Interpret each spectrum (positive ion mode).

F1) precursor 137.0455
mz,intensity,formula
55.0285,100,C2H3N2+ (C3H2N2O lost)
54.0333,84,C3H4N+ (C2HN3O lost)
55.9343,56,
65.0139,55,C3HN2+ (C2H4N2O lost)
53.0131,32,C2HN2+ (C3H4N2O lost)
55.0410,19,
51.0089,17,
80.0491,10,
77.0138,8,C4HN2+ (CH4N2O lost)
66.0182,5,
Which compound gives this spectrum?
C5H5N4O+; most likely C5H4N4O as [M+H]+. No structure assigned. Estimated probability 0.96. tR 0.5 min.
Chance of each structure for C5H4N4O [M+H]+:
- 8H-purin-2-ol, Oc1ncc2c(n1)=NCN=2, p=0.28
- Allopurinol, Oc1ncnc2n[nH]cc12, p=0.18
- Hypoxanthine, Oc1ncnc2nc[nH]c12, p=0.08
- 1,5-dihydroimidazo[4,5-c]pyridazin-4-one, O=c1cn[nH]c2nc[nH]c12, p=0.04
- other, p=0.42

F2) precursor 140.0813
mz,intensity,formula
54.0327,100,C3H4N+ (C3H6N2O lost)
55.0393,83,
57.0430,38,C2H5N2+ (C4H5NO lost)
80.0351,37,
56.0509,24,C3H6N+ (C3H4N2O lost)
Best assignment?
C6H10N3O+; most likely C6H9N3O as [M+H]+. No structure assigned. Estimated probability 0.94. tR 0.5 min.
Chance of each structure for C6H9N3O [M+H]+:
- 1,2,4,5,6,7-hexahydropyrazolo[4,3-b]pyridin-3-one, O=c1[nH][nH]c2c1NCCC2, p=0.07
- CNN=Cc1ccc(N)o1 (in silico), p=0.04
- other, p=0.89

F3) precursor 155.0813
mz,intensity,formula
70.0635,100,C4H8N+ (C3H3NO2 lost)
55.0400,56,
53.0375,52,C4H5+
85.0362,47,
54.0341,32,C3H4N+
81.0412,22,
80.0472,12,
Which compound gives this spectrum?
C7H11N2O2+; most likely C7H10N2O2 as [M+H]+. No structure assigned. Estimated probability 0.96. tR 0.5 min.
Chance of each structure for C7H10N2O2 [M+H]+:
- 3-propan-2-ylidenepiperazine-2,5-dione, CC(C)=C1NC(=O)CNC1=O, p=0.14
- 3-[(2S)-pyrrolidin-2-yl]-4H-1,2-oxazol-5-one, O=C1CC(C2CCCN2)=NO1, p=0.04
- other, p=0.82

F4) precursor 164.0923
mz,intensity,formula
66.0209,100,
67.0271,41,
54.0195,39,
54.0332,22,C3H4N+
93.0326,17,
65.0099,15,
92.0339,13,
65.0357,12,
53.0373,12,C4H5+
94.0403,11,C4H4N3+ (C3H6N2 lost)
Best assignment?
C7H10N5+; most likely C7H9N5 as [M+H]+. No structure assigned. Estimated probability 0.95. tR 0.7 min.
Chance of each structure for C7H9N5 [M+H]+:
- 6-dimethylaminopurine, CN(C)c1ncnc2nc[nH]c12, p=0.44
- N,N-dimethylpurin-4-amine, CN(C)C12N=CN=CC1=NC=N2, p=0.05
- other, p=0.51

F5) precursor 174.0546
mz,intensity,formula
51.0226,100,C4H3+
75.0226,38,
77.0382,37,C6H5+ (C4H3NO2 lost)
52.0254,16,
63.0215,13,C5H3+
78.0436,12,
120.0787,7,
76.0312,7,
56.9777,6,
74.0143,6,
Best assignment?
Composition C10H8NO2+; not identified further. Estimated probability 0.98. tR 1.5 min.

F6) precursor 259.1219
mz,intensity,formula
127.0534,100,C10H7+
77.0383,72,C6H5+
91.0538,58,C7H7+
154.0640,37,C11H8N+
128.0558,31,
115.0538,30,C9H7+
155.0682,22,
126.0477,19,
255.0893,18,
101.0385,17,C8H5+
Which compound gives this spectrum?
C18H15N2+; most likely C18H14N2 as [M+H]+. No structure assigned. Estimated probability 0.92. tR 1.5 min.
Chance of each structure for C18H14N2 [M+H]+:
- 1-benzyl-9H-pyrido[3,4-b]indole, c1ccc(Cc2nccc3c2[nH]c2ccccc23)cc1, p=0.09
- Marinoquinoline C, c1ccc(Cc2nc3ccccc3c3cc[nH]c23)cc1, p=0.04
- other, p=0.87

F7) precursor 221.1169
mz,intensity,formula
91.0536,100,C7H7+
51.0224,79,C4H3+
115.0542,63,C9H7+
65.0389,60,C5H5+
77.0385,58,C6H5+
128.0611,54,
103.0523,50,C8H7+
89.0414,37,
78.0431,37,
79.0516,34,
Best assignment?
C13H17O3+; most likely C13H16O3 as [M+H]+. No structure assigned. Estimated probability 0.92. tR 2.4 min.

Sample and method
Source: Antarctic bacteria
Acquired on: Agilent QTOF
Dataset: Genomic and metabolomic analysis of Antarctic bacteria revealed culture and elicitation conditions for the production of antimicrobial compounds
Tags: Metabolome, Antarctic, Bacteria
Accession: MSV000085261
